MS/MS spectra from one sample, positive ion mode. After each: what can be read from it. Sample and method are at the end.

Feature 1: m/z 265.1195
strong (>30%): 265.1206 [C13H17N2O4+ precursor]
medium (5-30%): 72.0822 [C4H10N+] 247.1100 [C13H15N2O3+ loss of H2O] 247.1463 248.1311
weak (<5%): 86.0979 [C5H12N+] 204.1038 [C12H14NO2+ loss of CH3NO2] 220.0989 [C12H14NO3+ loss of CH3NO] 233.0948 [C12H13N2O3+ loss of CH4O] 248.0920
Assignment: Ion formula C13H17N2O4+; adduct and structure open. (p = 0.91). Retention time: 222 s.

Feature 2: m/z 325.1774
strong (>30%): 325.1794 [C16H25N2O5+ precursor]
medium (5-30%): 175.1130 [C12H15O+] 203.1080 [C13H15O2+] 251.1411 [C13H19N2O3+ loss of C3H6O2] 266.1651 [C14H22N2O3+•] 280.1568 [C15H22NO4+ loss of CH3NO] 307.1312 307.1687 [C16H23N2O4+ loss of H2O] 308.1154 310.1547 [C15H22N2O5+•]
Assignment: Tentative composition C16H25N2O5+. (p = 0.76). Retention time: 223 s.

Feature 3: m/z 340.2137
strong (>30%): 340.2154 [C18H30NO5+ precursor]
medium (5-30%): 70.0665 [C4H8N+] 103.0403 [C4H7O3+] 136.0768 [C8H10NO+] 179.0715 [C10H11O3+] 227.1408 313.1069 322.1346 322.2054 323.1266
Assignment: Ion formula C18H30NO5+; adduct and structure open. (p = 0.91). Retention time: 224 s.

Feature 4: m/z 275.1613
strong (>30%): 84.0458 [C4H6NO+] 86.0978 [C5H12N+] 146.1188 [C7H16NO2+]
medium (5-30%): 130.0511 [C5H8NO3+] 198.1140 [C10H16NO3+ loss of C2H7NO2] 212.1297 [C11H18NO3+ loss of CH5NO2] 258.1352 [C12H20NO5+ loss of NH3]
weak (<5%): 184.1348 [C10H18NO2+ loss of C2H5NO3]
Assignment: C12H23N2O5+; most likely C12H22N2O5 as [M+H]+. No structure assigned. (p = 0.99). Retention time: 228 s.
Possible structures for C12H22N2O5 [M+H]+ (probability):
  COC(=O)C(CC(C)C)NC(=O)CCC(N)C(=O)O (in silico): 23%
  not listed: 77%

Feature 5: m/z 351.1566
strong (>30%): 319.1313 [C16H19N2O5+ loss of CH4O] 351.1583 [C17H23N2O6+ precursor]
medium (5-30%): 86.0979 [C5H12N+] 275.1414 [C15H19N2O3+ loss of C2H4O3] 291.1361 [C15H19N2O4+ loss of C2H4O2] 301.1205 [C16H17N2O4+ loss of CH6O2] 305.1512 [C16H21N2O4+ loss of CH2O2] 333.1081 333.1466 [C17H21N2O5+ loss of H2O] 334.1326 [C17H20NO6+ loss of NH3]
Assignment: Ion formula C17H23N2O6+; adduct and structure open. (p = 0.97). Retention time: 229 s.

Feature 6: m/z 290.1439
strong (>30%): 99.0454 [C5H7O2+]
medium (5-30%): 176.0932 [C7H14NO4+] 290.1440 [C13H24NO4S+ precursor]
weak (<5%): 86.0978 [C5H12N+]
Assignment: Ion formula C13H24NO4S+; adduct and structure open. (p = 0.95). Retention time: 232 s.

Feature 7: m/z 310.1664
strong (>30%): 88.0408 [C3H6NO2+] 310.1680 [C16H24NO5+ precursor]
medium (5-30%): 120.0822 [C8H10N+] 149.0975 [C10H13O+] 165.0925 [C10H13O2+] 191.1082 [C12H15O2+] 192.1034 [C11H14NO2+] 208.1351 [C12H18NO2+] 250.1460 [C14H20NO3+ loss of C2H4O2] 252.1252 [C13H18NO4+ loss of C3H6O]
Assignment: Ion formula C16H24NO5+; adduct and structure open. (p = 1.00). Retention time: 234 s.

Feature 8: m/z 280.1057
strong (>30%): 136.0630 [C5H6N5+] 188.0583 [C8H6N5O+ loss of C3H8O3] 220.0842 [C9H10N5O2+ loss of C2H4O2] 280.1058 [C11H14N5O4+ precursor]
medium (5-30%): 113.0247 [C5H5O3+] 120.0821 [C8H10N+] 206.0686 [C8H8N5O2+ loss of C3H6O2] 212.1299 248.0796 [C10H10N5O3+ loss of CH4O] 261.1248
Assignment: C11H14N5O4+; most likely C11H13N5O4 as [M+H]+. No structure assigned. Class: Carboxylic acids and derivatives. (p = 0.94). Retention time: 238 s.
Possible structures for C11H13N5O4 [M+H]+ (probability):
  COC(=O)CC(Nc1ncnc2nc[nH]c12)C(=O)OC (in silico): 17%
  not listed: 83%

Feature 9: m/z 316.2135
strong (>30%): 102.0928 [C5H12NO+]
medium (5-30%): 62.0615 [C2H8NO+] 81.0714 [C6H9+] 84.0823 [C5H10N+] 86.0979 [C5H12N+] 123.1182 [C9H15+]
weak (<5%): 115.0403 [C5H7O3+] 157.1350
Assignment: C16H30NO5+; most likely C16H29NO5 as [M+H]+. No structure assigned. Class: Fatty Acyls. (p = 0.95). Retention time: 246 s.
Possible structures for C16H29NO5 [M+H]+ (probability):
  COC(=O)CCC(=O)OCCN1C(C)(C)CC(O)CC1(C)C: 10%
  CC1(C)CC(OC(=O)CCCC(=O)O)CC(C)(C)N1CCO (in silico): 4%
  COC(=O)CCC(=O)OC1CC(C)(C)N(CCO)C(C)(C)C1 (in silico): 4%
  not listed: 82%

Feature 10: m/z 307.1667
strong (>30%): 307.1690 [C16H23N2O4+ precursor]
medium (5-30%): 229.1366 247.1116 261.1246 275.1064 275.1420 [C15H19N2O3+ loss of CH4O] 289.1208 289.1574 [C16H21N2O3+ loss of H2O] 290.1059 290.1423 [C16H20NO4+ loss of NH3]
Assignment: Ion formula C16H23N2O4+; adduct and structure open. (p = 0.97). Retention time: 246 s.

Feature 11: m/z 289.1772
strong (>30%): 84.0458 [C4H6NO+] 86.0978 [C5H12N+] 146.1188 [C7H16NO2+]
medium (5-30%): 144.0668 [C6H10NO3+] 212.1296 [C11H18NO3+ loss of C2H7NO2] 257.1303 272.1512 [C13H22NO5+ loss of NH3]
weak (<5%): 69.0713 [C5H9+]
Assignment: C13H25N2O5+; most likely C13H24N2O5 as [M+H]+. No structure assigned. Class: Carboxylic acids and derivatives. (p = 0.99). Retention time: 248 s.
Possible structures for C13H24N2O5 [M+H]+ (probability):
  COC(=O)C(N)CCC(=O)NC(CC(C)C)C(=O)OC (in silico): 13%
  not listed: 87%

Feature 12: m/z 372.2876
strong (>30%): 114.0927 [C6H12NO+] 242.1768 [C13H24NO3+] 259.2038 [C13H27N2O3+] 372.2886 [C19H38N3O4+ precursor]
medium (5-30%): 86.0979 [C5H12N+] 96.0821 [C6H10N+] 129.0924 [C7H13O2+] 146.1188 [C7H16NO2+] 227.1773 [C12H23N2O2+] 355.2615 [C19H35N2O4+ loss of NH3]
Assignment: C19H38N3O4+; most likely C19H37N3O4 as [M+H]+. No structure assigned. (p = 0.99). Retention time: 251 s.

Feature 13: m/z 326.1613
strong (>30%): 88.0407 [C3H6NO2+] 280.1566 [C15H22NO4+ loss of CH2O2] 326.1631 [C16H24NO6+ precursor]
medium (5-30%): 80.0509 [C5H6N+] 140.0717 [C7H10NO2+] 161.0974 [C11H13O+] 266.1410 [C14H20NO4+ loss of C2H4O2] 280.1209 [C14H18NO5+ loss of C2H6O] 308.1156 308.1519 [C16H22NO5+ loss of H2O]
Assignment: C16H24NO6+; most likely C16H23NO6 as [M+H]+. No structure assigned. (p = 0.94). Retention time: 256 s.

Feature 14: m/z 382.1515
strong (>30%): 173.0976 [C12H13O+] 189.0921 [C12H13O2+] 201.0927 [C13H13O2+] 215.1084 [C14H15O2+] 304.1212 [C16H18NO5+ loss of C2H6O3] 319.1224 350.1234 364.1422 [C18H22NO7+ loss of H2O] 365.1305 382.1543 [C18H24NO8+ precursor]
Assignment: Ion formula C18H24NO8+; adduct and structure open. (p = 1.00). Retention time: 258 s.

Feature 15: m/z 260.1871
strong (>30%): 99.0455 [C5H7O2+]
medium (5-30%): 201.1141 [C10H17O4+ loss of C3H9N] 260.1891 [C13H26NO4+ precursor]
Assignment: Ion formula C13H26NO4+; adduct and structure open. (p = 1.00). Retention time: 260 s.
Possible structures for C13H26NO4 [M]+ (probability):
  [4-carboxy-3-(3-methylbutanoyloxy)butyl]-trimethylazanium, CC(C)CC(=O)OC(CC[N+](C)(C)C)CC(=O)O: 9%
  (4-carboxy-3-pentanoyloxybutyl)-trimethylazanium, CCCCC(=O)OC(CC[N+](C)(C)C)CC(=O)O: 5%
  not listed: 86%

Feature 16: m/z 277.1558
strong (>30%): 120.0821 [C8H10N+] 130.0875 [C6H12NO2+] 277.1578 [C15H21N2O3+ precursor]
medium (5-30%): 70.0666 [C4H8N+] 86.0979 [C5H12N+] 164.0753 232.1352 [C14H18NO2+ loss of CH3NO] 245.1305 [C14H17N2O2+ loss of CH4O]
weak (<5%): 190.1243 [C12H16NO+ loss of C3H5NO2] 246.1143 [C14H16NO3+ loss of CH5N]
Assignment: C15H21N2O3+; most likely C15H20N2O3 as [M+H]+. No structure assigned. Class: Carboxylic acids and derivatives. (p = 0.96). Retention time: 262 s.

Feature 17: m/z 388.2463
strong (>30%): 72.0823 [C4H10N+] 86.0979 [C5H12N+] 116.0720 [C5H10NO2+] 144.0669 [C6H10NO3+] 176.0934 [C7H14NO4+] 185.1665 [C10H21N2O+]
medium (5-30%): 84.0458 [C4H6NO+] 158.0826 [C7H12NO3+] 213.1613 [C11H21N2O2+] 229.1569 [C11H21N2O3+]
Assignment: C18H34N3O6+; most likely C18H33N3O6 as [M+H]+. No structure assigned. (p = 0.99). Retention time: 266 s.

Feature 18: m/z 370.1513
strong (>30%): 85.0299 [C4H5O2+] 105.0713 [C8H9+] 109.0663 [C7H9O+] 173.0975 [C12H13O+] 203.1081 [C13H15O2+] 292.1212 [C15H18NO5+ loss of C2H6O3] 320.1168 [C16H18NO6+ loss of CH6O2] 338.1267 [C16H20NO7+ loss of CH4O] 352.1427 [C17H22NO7+ loss of H2O] 370.1535 [C17H24NO8+ precursor]
Assignment: Ion formula C17H24NO8+; adduct and structure open. (p = 0.99). Retention time: 268 s.

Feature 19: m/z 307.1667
strong (>30%): 275.1414 [C15H19N2O3+ loss of CH4O] 307.1687 [C16H23N2O4+ precursor]
medium (5-30%): 230.1193 [C14H16NO2+ loss of C2H7NO2] 264.2344 275.1057 276.1258 [C15H18NO4+ loss of CH5N] 289.1196 289.1567 [C16H21N2O3+ loss of H2O] 290.1052 290.1414 [C16H20NO4+ loss of NH3]
Assignment: Ion formula C16H23N2O4+; adduct and structure open. (p = 0.97). Retention time: 271 s.

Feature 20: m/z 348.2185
strong (>30%): 348.2203 [C20H30NO4+ precursor]
medium (5-30%): 109.0662 [C7H9O+] 169.0875 [C9H13O3+] 331.1293
weak (<5%): 70.0666 289.1196 317.1153 317.1525 330.1433 331.1670
Assignment: Ion formula C20H30NO4+; adduct and structure open. (p = 0.99). Retention time: 271 s.

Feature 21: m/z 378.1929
strong (>30%): 378.1947 [C20H28NO6+ precursor]
medium (5-30%): 70.0666 86.0979 227.1083 [C15H15O2+] 319.1302 333.1445 347.1270 360.1470 361.1404 361.1796
Assignment: Ion formula C20H28NO6+; adduct and structure open. (p = 0.98). Retention time: 271 s.

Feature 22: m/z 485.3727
strong (>30%): 114.0927 [C6H12NO+] 485.3733 [C25H49N4O5+ precursor]
medium (5-30%): 70.0666 [C4H8N+] 72.0823 [C4H10N+] 86.0979 [C5H12N+] 96.0821 [C6H10N+] 227.1774 [C12H23N2O2+] 242.1769 [C13H24NO3+] 259.2037 [C13H27N2O3+] 372.2882 [C19H38N3O4+]
Assignment: C25H49N4O5+; most likely C25H48N4O5 as [M+H]+. No structure assigned. (p = 0.94). Retention time: 277 s.
Possible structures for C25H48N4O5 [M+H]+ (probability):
  COC(=O)CCCCCNC(=O)CCCCCNC(=O)CCCCCNC(=O)CCCCCN (in silico): 13%
  not listed: 87%

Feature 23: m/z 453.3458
strong (>30%): 114.0927 [C6H12NO+] 209.1666 [C12H21N2O+] 435.3366 [C24H43N4O3+ loss of H2O] 453.3472 [C24H45N4O4+ precursor]
medium (5-30%): 96.0822 [C6H10N+] 100.1135 [C6H14N+] 210.1510 [C12H20NO2+] 226.1932 [C12H24N3O+] 228.1614 [C12H22NO3+] 322.2513 [C18H32N3O2+]
Assignment: Ion formula C24H45N4O4+; adduct and structure open. Class: Lactams. (p = 0.99). Retention time: 281 s.

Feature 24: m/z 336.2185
strong (>30%): 336.2198 [C19H30NO4+ precursor]
weak (<5%): 154.0877 [C8H12NO2+] 164.1449 [C11H18N+] 173.0977 [C12H13O+] 231.1014 291.1313 305.1157 318.1374 318.2097 [C19H28NO3+ loss of H2O] 319.1281
Assignment: Ion formula C19H30NO4+; adduct and structure open. (p = 0.91). Retention time: 281 s.

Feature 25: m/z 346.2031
strong (>30%): 346.2038 [C20H28NO4+ precursor]
medium (5-30%): 86.0979 [C5H12N+] 242.1771 [C13H24NO3+] 243.1805
weak (<5%): 101.0613 [C5H9O2+] 110.0978 [C7H12N+] 146.1188 [C7H16NO2+] 282.0553 315.1351 329.1488
Assignment: Ion formula C20H28NO4+; adduct and structure open. (p = 0.98). Retention time: 282 s.

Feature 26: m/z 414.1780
strong (>30%): 59.0506 [C3H7O+] 69.0349 [C4H5O+] 85.0298 [C4H5O2+] 86.0979 91.0226 113.0247 [C5H5O3+] 117.0560 [C5H9O3+] 185.0282 203.0389 414.1786 [C19H28NO9+ precursor]
Assignment: Ion formula C19H28NO9+; adduct and structure open. (p = 0.99). Retention time: 283 s.

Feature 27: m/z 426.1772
strong (>30%): 83.0505 [C5H7O+] 95.0505 [C6H7O+] 109.0662 [C7H9O+] 175.0763 [C11H11O2+] 215.1085 [C14H15O2+] 227.1082 [C15H15O2+] 257.1192 [C16H17O3+] 363.1497 391.1425 [C20H23O8+ loss of H2O + NH3] 409.1589
Assignment: Ion formula C20H28NO9+; adduct and structure open. (p = 1.00). Retention time: 286 s.

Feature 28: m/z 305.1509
strong (>30%): 98.0614 [C5H8NO+] 305.1517 [C16H21N2O4+ precursor]
medium (5-30%): 95.0869 [C7H11+] 99.0454 [C5H7O2+] 107.0505 [C7H7O+] 172.1347 245.1297 [C14H17N2O2+ loss of C2H4O2] 273.1250 [C15H17N2O3+ loss of CH4O] 287.1374 288.1262 [C16H18NO4+ loss of NH3]
Assignment: Ion formula C16H21N2O4+; adduct and structure open. (p = 0.98). Retention time: 290 s.

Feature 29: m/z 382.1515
strong (>30%): 109.0661 [C7H9O+] 173.0976 [C12H13O+] 201.0927 [C13H13O2+] 213.0925 [C14H13O2+] 215.1081 [C14H15O2+] 304.1220 350.1274 [C17H20NO7+ loss of CH4O] 364.1429 [C18H22NO7+ loss of H2O] 365.1244 382.1524 [C18H24NO8+ precursor]
Assignment: Ion formula C18H24NO8+; adduct and structure open. (p = 1.00). Retention time: 291 s.

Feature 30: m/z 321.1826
strong (>30%): 289.1582 [C16H21N2O3+ loss of CH4O] 321.1856 [C17H25N2O4+ precursor]
medium (5-30%): 157.1024 [C12H13+] 173.0975 [C12H13O+] 201.0921 [C13H13O2+] 261.1249 [C14H17N2O3+ loss of C3H8O] 289.1226 303.1340 304.1221 304.1588
Assignment: Ion C17H25N2O4+; neutral C17H24N2O4, RDBE 7; structure open. Retention time: 292 s.

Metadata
Listed for the study as a whole: Synechococcus, environmental samples
Mass spectrometer: Q Exactive
Method: Pos mode, MS2
Study: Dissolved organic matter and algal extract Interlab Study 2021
